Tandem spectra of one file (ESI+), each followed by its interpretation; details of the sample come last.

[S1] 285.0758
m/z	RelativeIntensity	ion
105.0337	205	C7H5O+
105.0689	64
109.0655	32
115.0534	104	C9H7+
121.0278	170	C7H5O2+
127.0526	52
129.0680	62
141.0687	249	C11H9+
151.0546	98
157.0272	36
157.0654	144
165.0692	78
168.0569	266	C12H8O+•
169.0638	77	C12H9O+
180.0558	79
183.0801	33
184.0999	33
185.0587	233	C12H9O2+
195.0436	56	C13H7O2+ (C3H6O3 lost)
196.0515	384	C13H8O2+•
197.0602	205
199.0381	37	C12H7O3+ (C4H6O2 lost)
207.0438	32
211.0730	35
213.0543	190	C13H9O3+ (C3H4O2 lost)
214.0622	33
223.0380	78
224.0457	267	C14H8O3+•
225.0522	119
239.0703	36
241.0488	999	C14H9O4+ (C2H4O lost)
242.0561	75
251.0325	37
252.0398	58
253.0485	38	C15H9O4+ (CH4O lost)
270.0525	50
What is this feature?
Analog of 5,6-Dimethoxynaphtol[2,3-b]furan-4,9-dione (COc1ccc2c(c1OC)C(=O)c1ccoc1C2=O); mass difference +26.0157, +C2H2. 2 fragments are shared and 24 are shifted. Ion C16H13O5+, neutral C16H12O5. The scaffold is a hypothesis. RT = 7.1 min

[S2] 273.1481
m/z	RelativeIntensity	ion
103.0529	61	C8H7+
105.0336	35
105.0697	209	C8H9+
107.0493	43	C7H7O+
107.0849	77	C8H11+
109.1009	79	C8H13+
115.0533	211	C9H7+
116.0600	43
117.0694	288	C9H9+
119.0847	162	C9H11+
123.0432	55	C7H7O2+
127.0536	74	C10H7+
128.0598	27
129.0320	24
129.0707	39
130.0763	40
131.0464	47
131.0853	109	C10H11+
133.0642	29
133.1018	31
135.1144	30
141.0697	35
143.0479	63	C10H7O+
143.0844	25
144.0571	43
145.0643	31
151.0379	999	C8H7O3+
152.0600	26
153.0662	26
171.0433	42	C11H7O2+
175.0391	117	C10H7O3+ (C7H14 lost)
182.1078	26
184.0903	26
185.0580	29
188.0515	25
189.0547	123	C11H9O3+ (C6H12 lost)
What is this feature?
Best ion formula, uncertain: C17H21O3+. RT = 7.3 min

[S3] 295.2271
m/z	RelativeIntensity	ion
103.0525	122
105.0696	999	C8H9+
107.0486	100	C7H7O+
107.0848	390	C8H11+
109.0650	253	C7H9O+
109.0998	156	C8H13+
111.0441	44	C6H7O2+
115.0527	111
116.0327	42
116.0626	44
117.0696	293	C9H9+
119.0845	428	C9H11+
121.1000	135
122.0597	124
123.0786	130
125.0971	75
127.0368	60
128.0618	129	C10H8+•
129.0693	120	C10H9+
131.0860	102	C10H11+
133.1005	49
134.0586	59
135.0785	47
135.1125	43
137.0949	97	C9H13O+
145.0992	42
147.1160	164	C11H15+
151.1101	447
154.0484	62
157.1001	53	C12H13+
163.1111	170	C11H15O+
168.0889	85
180.0927	54
189.1294	39
193.0630	66
196.0904	38
Which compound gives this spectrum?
Likely formula C18H30O3 ([M+H]+, ion C18H31O3+). RT = 7.4 min

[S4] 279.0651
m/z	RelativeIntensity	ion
103.0548	54
105.0703	69
109.0650	27
111.0789	20
119.0487	62
119.0869	36
121.0652	32
121.1001	84
128.0607	51
131.0108	26
133.0284	36
135.0822	19
139.0730	30
141.0715	65
146.0575	27
150.0444	21
151.0537	81	C12H7+
152.0616	999	C12H8+•
161.0225	34
165.0690	649	C13H9+
166.0776	228
167.0853	420
176.0621	107	C14H8+•
178.0770	117	C14H10+•
180.0578	78
194.0340	23
194.0717	65
195.0794	744	C14H11O+ (C3O3 lost)
205.0652	51	C15H9O+ (C2H2O3 lost)
221.0591	32
221.0903	23
222.0677	216	C15H10O2+•
223.0738	221	C15H11O2+ (C2O2 lost)
233.0607	53
250.0591	46
251.0703	177	C16H11O3+ (CO lost)
What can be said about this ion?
The ion is C17H11O4+. RT = 7.5 min

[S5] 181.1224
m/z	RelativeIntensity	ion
103.0539	142	C8H7+ (C3H10O2 lost)
104.0608	15
105.0696	999	C8H9+ (C3H8O2 lost)
106.0761	24
107.0473	44
107.0853	336	C8H11+ (C3H6O2 lost)
109.0627	24
111.0427	24
111.0816	18
115.0536	75	C9H7+ (C2H10O2 lost)
117.0691	61	C9H9+ (C2H8O2 lost)
119.0500	11
119.0844	116	C9H11+ (C2H6O2 lost)
120.0933	19
121.0647	40
121.1005	52
125.0581	13
127.0527	12
128.0607	48
129.0694	57	C10H9+ (CH8O2 lost)
130.0769	45
131.0863	10
133.0646	27
133.0995	10
134.0724	11
135.1159	16
145.0982	12
148.0872	23
165.0679	13
Identity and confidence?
Likely formula C11H16O2 ([M+H]+, ion C11H17O2+). RT = 7.5 min.
Possible structures for C11H16O2 [M+H]+ (probability): Dihydroactinidiolide, CC1(C)CCCC2(C)OC(=O)C=C12 (0.38); other (0.62)

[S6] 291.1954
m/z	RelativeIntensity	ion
104.0620	88
105.0696	999	C8H9+
107.0487	454	C7H7O+
107.0851	256	C8H11+
108.0885	81
109.0651	137	C7H9O+
115.0535	194	C9H7+
116.0625	75
117.0694	317	C9H9+
119.0863	176
120.0857	74
121.0623	129
123.0436	85	C7H7O2+
128.0596	91
129.0677	171
131.0855	90	C10H11+
133.0647	432	C9H9O+
135.0783	133
142.0775	148	C11H10+•
143.0833	141
145.1003	171	C11H13+
146.0708	113
147.0795	143	C10H11O+
147.1156	120	C11H15+
151.9561	64
155.0835	223
157.1005	277	C12H13+
158.0296	94
159.0823	87
161.0956	130	C11H13O+
165.0679	106
185.1317	93	C14H17+
189.1246	72
203.0354	101
213.0980	74
222.1397	66
What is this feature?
The ion is C18H27O3+. RT = 7.6 min

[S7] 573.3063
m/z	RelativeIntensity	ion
107.0848	38
115.0377	97	C5H7O3+
121.0996	54
133.1007	41
139.0744	124	C8H11O2+
149.0957	48	C10H13O+
159.0800	32
187.1115	35
201.1263	38
225.0905	113	C15H13O2+
227.1055	154	C15H15O2+
229.0831	43
239.1053	32
243.1002	69	C15H15O3+
249.1256	45	C18H17O+
261.1262	64	C19H17O+
263.1426	38
275.1427	65	C20H19O+
277.1578	36
293.1525	60	C20H21O2+
301.1951	39
303.1724	58	C22H23O+
304.1421	35
304.1811	38
305.1524	60	C21H21O2+
305.1886	84	C22H25O+
319.2046	206	C23H27O+
329.1890	232
332.1751	60
337.2154	69	C23H29O2+
347.1997	999	C24H27O2+
355.2243	37
365.2104	464	C24H29O3+
383.2204	231	C24H31O4+
449.2670	47	C29H37O4+
459.2513	35
Annotation?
Likely formula C32H44O9 ([M+H]+, ion C32H45O9+). RT = 7.6 min.
Possible structures for C32H44O9 [M+H]+ (probability): Ganoderic acid H, CC(=O)OC1C(=O)C2=C(C(=O)CC3C2(C)CCC(O)C3(C)C)C2(C)C(=O)CC(C(C)CC(=O)CC(C)C(=O)O)C12C (0.39); other (0.61)

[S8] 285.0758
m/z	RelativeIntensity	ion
105.0336	92	C7H5O+
107.0847	29
115.0522	38
119.0121	32
119.0845	22
128.0626	63
129.0686	25
131.0823	26
139.0531	132	C11H7+
140.0615	192	C11H8+•
141.0692	19
143.0477	36
152.0613	132	C12H8+•
153.0700	37
155.0833	49
157.0623	47
163.0530	21
165.0684	91	C13H9+
167.0503	27
168.0565	804	C12H8O+•
171.0431	38
181.0265	24
181.0646	83	C13H9O+
191.0463	20
195.0436	50	C13H7O2+ (C3H6O3 lost)
196.0513	999	C13H8O2+•
199.0376	182	C12H7O3+ (C4H6O2 lost)
209.0601	34
212.0483	37
223.0385	185
224.0456	132	C14H8O3+•
227.0327	188	C13H7O4+ (C3H6O lost)
241.0511	21
251.0331	96
252.0413	77
270.0524	19
Annotation?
Likely formula C16H12O5 ([M+H]+, ion C16H13O5+). RT = 7.7 min

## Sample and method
Source: Oldenlandia diffusa
Acquired on: 6545 Q-TOF LC/MS
Preparation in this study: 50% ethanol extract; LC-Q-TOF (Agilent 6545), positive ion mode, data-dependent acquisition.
Extract: 50% ethanol
Material: herbal medicine (traditional Chinese medicine) extract
Dataset: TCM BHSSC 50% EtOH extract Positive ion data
Keywords: TCM, 50% EtOH extract
